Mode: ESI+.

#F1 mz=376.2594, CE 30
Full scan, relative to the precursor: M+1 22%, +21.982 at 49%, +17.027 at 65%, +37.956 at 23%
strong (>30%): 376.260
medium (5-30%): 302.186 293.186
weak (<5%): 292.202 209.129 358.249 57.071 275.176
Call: Ion formula C21H34N3O3+; adduct and structure open. Class: Benzene and substituted derivatives. Estimated probability 0.93. Retention time: 83 s.
Peak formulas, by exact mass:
- 376.260 precursor
- 358.249 C21H32N3O2+ loss of H2O
- 302.186 C17H24N3O2+ loss of C4H10O
- 293.186 C16H25N2O3+ loss of C5H9N
- 292.202 C16H26N3O2+ loss of C5H8O
- 275.176 C16H23N2O2+ loss of C5H11NO
- 209.129 C11H17N2O2+ loss of C10H17NO
- 57.071 C4H9+

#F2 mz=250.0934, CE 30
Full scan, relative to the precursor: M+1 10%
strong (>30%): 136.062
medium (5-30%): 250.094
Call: Ion formula C10H12N5O3+; adduct and structure open. Another ion of the same compound would help confirm this. Estimated probability 0.96. Retention time: 83 s.
Peak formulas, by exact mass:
- 250.094 precursor
- 136.062 C5H6N5+ loss of C5H6O3

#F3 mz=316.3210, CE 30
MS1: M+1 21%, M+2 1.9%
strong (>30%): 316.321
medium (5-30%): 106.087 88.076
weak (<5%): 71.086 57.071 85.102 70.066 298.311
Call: Ion formula C19H42NO2+; adduct and structure open. Estimated probability 1.00. Retention time: 83 s.
Peak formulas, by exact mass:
- 316.321 precursor
- 298.311 C19H40NO+ loss of H2O
- 85.102 C6H13+
- 71.086 C5H11+
- 57.071 C4H9+

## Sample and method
Organism or sample type: Mus musculus
Mass spectrometer: Thermo Q Exactive HF-X Orbitrap
Extract: acetonitrile/methanol/water 4/4/2
Method: HILIC positive mode
Material: Liver
Genotype: wild type
Treatment: fed (control)
This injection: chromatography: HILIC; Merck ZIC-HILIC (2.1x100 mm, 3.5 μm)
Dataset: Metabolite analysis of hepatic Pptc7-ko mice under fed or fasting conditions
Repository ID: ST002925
